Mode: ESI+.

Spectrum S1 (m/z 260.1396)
• (70.0655, 230) (C4H8N+)
• (72.0811, 55) (C4H10N+)
• (74.0968, 42) (C4H12N+)
• (84.0446, 21)
• (84.0810, 51) (C5H10N+)
• (86.0966, 58) (C5H12N+)
• (93.0700, 32)
• (95.0605, 999) (C5H7N2+)
• (96.0639, 62)
• (101.0599, 48) (C5H9O2+)
• (102.0552, 32)
• (107.0493, 71) (C7H7O+)
• (112.0871, 596) (C5H10N3+)
• (113.0905, 34)
• (121.0650, 826) (C8H9O+)
• (122.0682, 69)
• (129.1025, 33)
• (130.0866, 23)
• (132.1023, 43) (C6H14NO2+)
• (140.0344, 85)
• (172.1081, 55) (C7H14N3O2+ (loss of C7H4))
• (197.1288, 24)
• (200.1282, 38)
• (214.1440, 24)
• (242.1293, 92) (C14H16N3O+ (loss of H2O))
• (242.1497, 36)
• (243.1337, 35)
• (260.1396, 650) (precursor)
Likely formula C14H17N3O2 ([M+H]+, ion C14H18N3O2+). tR 45 s.
Possible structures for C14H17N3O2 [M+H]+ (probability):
O=C(CCc1ccccc1O)NCCc1cnc[nH]1 0.19
other 0.81

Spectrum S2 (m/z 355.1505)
• (70.0655, 96) (C4H8N+)
• (83.0493, 25)
• (84.0810, 49) (C5H10N+)
• (86.0966, 118) (C5H12N+)
• (110.0602, 39)
• (116.0708, 43) (C5H10NO2+)
• (121.0649, 30)
• (122.0602, 144) (C7H8NO+)
• (124.0758, 34)
• (130.0653, 30)
• (130.0865, 30)
• (150.0553, 283) (C8H8NO2+)
• (152.0708, 999) (C8H10NO2+)
• (153.0741, 84)
• (162.0551, 50) (C9H8NO2+)
• (164.0708, 84) (C9H10NO2+)
• (168.0657, 48) (C8H10NO3+)
• (170.0814, 538) (C8H12NO3+)
• (171.0847, 26)
• (173.0924, 45) (C7H13N2O3+)
• (182.0816, 41) (C9H12NO3+)
• (193.1085, 27)
• (242.1501, 32)
• (301.1192, 28)
• (302.1028, 118) (C16H16NO5+ (loss of 2 H2O + NH3))
• (319.1293, 93) (C16H19N2O5+ (loss of 2 H2O))
• (320.1141, 31)
• (337.1398, 27)
Likely formula C16H22N2O7 ([M+H]+, ion C16H23N2O7+). tR 49 s.

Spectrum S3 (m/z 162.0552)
• (72.0812, 34)
• (84.9599, 48)
• (105.0337, 517) (C7H5O+ (loss of C2H3NO))
• (106.0370, 11)
• (113.9637, 17)
• (114.9564, 17)
• (115.9642, 13)
• (116.0496, 17)
• (116.0707, 47)
• (116.9720, 18)
• (117.9798, 16)
• (134.0602, 33) (C8H8NO+ (loss of CO))
• (144.0446, 143) (C9H6NO+ (loss of H2O))
• (145.0483, 12)
• (162.0552, 999) (precursor)
Ion formula C9H8NO2+; adduct and structure open. tR 45 s.
Possible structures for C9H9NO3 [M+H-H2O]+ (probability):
Hippuric acid, O=C(O)CNC(=O)c1ccccc1 0.30
other 0.70

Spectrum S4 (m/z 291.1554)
• (58.0657, 51) (C3H8N+)
• (70.0655, 58) (C4H8N+)
• (72.0811, 43) (C4H10N+)
• (74.0604, 54) (C3H8NO+)
• (84.0810, 145) (C5H10N+)
• (86.0602, 999) (C4H8NO+)
• (86.0966, 184) (C5H12N+)
• (87.0636, 42)
• (102.0551, 177) (C4H8NO2+)
• (114.0551, 59) (C5H8NO2+)
• (116.0707, 67) (C5H10NO2+)
• (126.0221, 35)
• (132.0657, 994) (C5H10NO3+)
• (132.1021, 110) (C6H14NO2+)
• (133.0690, 43)
• (142.0502, 48) (C6H8NO3+)
• (144.1021, 35)
• (159.0767, 30)
• (162.0553, 51) (C9H8NO2+)
• (199.1443, 42) (C10H19N2O2+ (loss of C2H4O4))
• (206.0814, 90) (C11H12NO3+ (loss of CH11NO3))
• (227.1392, 64) (C11H19N2O3+ (loss of CH2O2 + H2O))
• (234.0764, 260)
• (245.1499, 197) (C11H21N2O4+ (loss of CH2O2))
• (257.1402, 50)
• (273.1448, 70) (C12H21N2O5+ (loss of H2O))
• (275.1507, 184)
• (291.1550, 152) (precursor)
Likely formula C12H22N2O6 ([M+H]+, ion C12H23N2O6+). tR 46 s.

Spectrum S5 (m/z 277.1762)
• (72.0811, 24)
• (82.0654, 53) (C5H8N+)
• (88.0759, 55) (C4H10NO+)
• (100.0758, 790) (C5H10NO+)
• (101.0792, 46)
• (118.0864, 999) (C5H12NO2+)
• (119.0898, 54)
• (128.0707, 29)
• (232.0641, 24)
• (259.1656, 87) (C12H23N2O4+ (loss of H2O))
• (277.1761, 403) (precursor)
Likely formula C12H24N2O5 ([M+H]+, ion C12H25N2O5+). tR 48 s.

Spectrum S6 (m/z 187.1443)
• (55.9350, 40)
• (60.0449, 277) (C2H6NO+)
• (67.0547, 72)
• (69.0702, 35) (C5H9+)
• (72.0448, 67) (C3H6NO+)
• (83.0494, 47)
• (86.0966, 673) (C5H12N+)
• (87.1000, 34)
• (100.0395, 48)
• (101.0598, 110)
• (105.9349, 38)
• (109.0650, 39)
• (109.1013, 112)
• (114.0915, 105) (C6H12NO+ (loss of C3H7NO))
• (116.9518, 40)
• (119.9754, 43)
• (128.1071, 849) (C7H14NO+ (loss of C2H5NO))
• (128.9510, 38)
• (129.0548, 135)
• (129.1104, 64)
• (131.1181, 44) (C6H15N2O+ (loss of C3H4O))
• (142.0324, 105)
• (142.0864, 88)
• (145.1338, 999) (C7H17N2O+ (loss of C2H2O))
• (146.0602, 188)
• (146.1371, 72)
• (163.9404, 46)
• (187.1443, 270) (precursor)
Tentative: N-(5-acetamidopentyl)acetamide (C9H18N2O2, [M+H]+), CC(=O)NCCCCCNC(C)=O, or a close isomer. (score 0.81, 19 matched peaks). tR 44 s.

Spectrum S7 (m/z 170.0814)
• (69.0703, 40) (C5H9+)
• (79.0545, 67) (C6H7+ (loss of C2H5NO3))
• (81.0702, 107) (C6H9+ (loss of C2H3NO3))
• (83.0857, 41) (C6H11+ (loss of C2HNO3))
• (84.9599, 40)
• (88.9528, 51)
• (93.0701, 46) (C7H9+ (loss of CH3NO3))
• (96.0809, 99) (C6H10N+ (loss of C2H2O3))
• (106.0651, 54) (C7H8N+ (loss of CH2O2 + H2O))
• (107.0493, 59) (C7H7O+ (loss of CH5NO2))
• (107.0856, 50)
• (109.0649, 142) (C7H9O+ (loss of CH3NO2))
• (110.0602, 741) (C6H8NO+ (loss of C2H4O2))
• (111.0443, 74) (C6H7O2+ (loss of C2H5NO))
• (111.0635, 51)
• (111.0806, 83) (C7H11O+ (loss of CHNO2))
• (123.0805, 54)
• (124.0759, 864) (C7H10NO+ (loss of CH2O2))
• (125.0792, 58)
• (128.0195, 43)
• (128.9509, 39)
• (130.9666, 68)
• (134.0602, 72) (C8H8NO+ (loss of 2 H2O))
• (147.9695, 49)
• (148.9772, 100)
• (152.0708, 434) (C8H10NO2+ (loss of H2O))
• (153.0742, 44)
• (170.0814, 999) (precursor)
Ion formula C8H12NO3+; adduct and structure open. May be an in-source fragment of S2. tR 48 s.

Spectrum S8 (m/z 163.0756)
• (57.0704, 23)
• (84.9599, 22)
• (105.0337, 999) (C7H5O+ (loss of C3H6O))
• (106.0370, 74)
• (116.0707, 40)
• (118.9676, 20)
• (144.0446, 32)
• (163.0756, 296) (precursor)
Ion formula C10H11O2+; adduct and structure open. May be an in-source fragment. tR 49 s.

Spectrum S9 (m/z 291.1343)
• (56.0500, 21)
• (58.0656, 36) (C3H8N+)
• (60.0813, 30) (C3H10N+)
• (70.0655, 50) (C4H8N+)
• (72.0811, 30) (C4H10N+)
• (74.0604, 28)
• (84.0810, 266) (C5H10N+)
• (86.0602, 705) (C4H8NO+)
• (86.0966, 126) (C5H12N+)
• (102.0551, 122) (C4H8NO2+)
• (102.0915, 36) (C5H12NO+)
• (114.0551, 39) (C5H8NO2+)
• (116.0708, 42) (C5H10NO2+)
• (118.0864, 25)
• (132.0657, 606) (C5H10NO3+)
• (132.1021, 64) (C6H14NO2+)
• (133.0689, 32)
• (142.0502, 36) (C6H8NO3+)
• (144.1020, 22)
• (162.0551, 35) (C9H8NO2+)
• (204.0657, 30) (C11H10NO3+ (loss of C4H9NO))
• (227.1397, 23)
• (245.1499, 98)
• (257.1397, 54)
• (273.1233, 33) (C15H17N2O3+ (loss of H2O))
• (273.1454, 42)
• (275.1504, 142)
• (291.1342, 999) (precursor)
Ion formula C15H19N2O4+; adduct and structure open. tR 44 s.

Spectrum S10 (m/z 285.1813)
• (70.0655, 77) (C4H8N+)
• (84.0810, 181) (C5H10N+)
• (86.0966, 123) (C5H12N+)
• (98.0602, 142) (C5H8NO+)
• (105.0337, 371) (C7H5O+)
• (105.0700, 50) (C8H9+)
• (110.0714, 36)
• (121.0650, 59) (C8H9O+)
• (126.0915, 999) (C7H12NO+)
• (127.0949, 71)
• (128.1071, 134) (C7H14NO+)
• (132.0115, 44)
• (134.0601, 66) (C8H8NO+)
• (134.0966, 118) (C9H12N+)
• (146.0603, 104) (C9H8NO+)
• (152.0708, 55) (C8H10NO2+)
• (154.0867, 50) (C8H12NO2+)
• (154.1228, 39)
• (162.0552, 175)
• (170.0814, 36)
• (188.0708, 466)
• (189.0737, 58)
• (205.0974, 94) (C11H13N2O2+ (loss of C3H12O2))
• (239.1758, 310) (C13H23N2O2+ (loss of CH2O2))
• (240.0979, 118)
• (240.1789, 42)
• (266.1391, 42)
• (285.1812, 777) (precursor)
Ion formula C14H25N2O4+; adduct and structure open. tR 49 s.

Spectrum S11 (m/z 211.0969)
• (93.0699, 22)
• (95.0493, 40)
• (105.0336, 477) (C7H5O+)
• (106.0368, 38)
• (125.0963, 21)
• (138.0914, 39)
• (149.0600, 999) (C9H9O2+ (loss of C2H6O2))
• (150.0632, 119)
• (166.0502, 23)
• (166.0868, 33)
• (167.0706, 30)
• (181.0860, 23)
• (184.0970, 20)
• (192.1021, 28)
• (194.0816, 20)
Likely formula C11H14O4 ([M+H]+, ion C11H15O4+). Likely class: Benzene and substituted derivatives. tR 52 s.
Possible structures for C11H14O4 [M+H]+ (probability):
2-(2-Hydroxyethoxy)ethyl benzoate, O=C(OCCOCCO)c1ccccc1 0.56
other 0.44

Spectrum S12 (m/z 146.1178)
• (69.0703, 63) (C5H9+ (loss of C2H7NO2))
• (72.0812, 104) (C4H10N+ (loss of C3H6O2))
• (84.0446, 47) (C4H6NO+ (loss of C3H10O))
• (84.0810, 38)
• (86.0966, 999) (C5H12N+ (loss of C2H4O2))
• (87.0442, 28)
• (87.0999, 54)
• (100.1122, 95) (C6H14N+ (loss of CH2O2))
• (105.9540, 25)
• (112.1122, 27)
• (123.9646, 77)
• (130.0500, 20)
• (146.1178, 103) (precursor)
Ion formula C7H16NO2+; adduct and structure open. tR 45 s.

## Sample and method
Species: Mus musculus
MS platform: Q Exactive
Study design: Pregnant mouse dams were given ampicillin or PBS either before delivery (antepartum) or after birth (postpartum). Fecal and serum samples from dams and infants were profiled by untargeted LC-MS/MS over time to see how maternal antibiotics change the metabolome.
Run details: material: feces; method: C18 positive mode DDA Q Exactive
Study: Maternal Infant Mouse Antibiotics
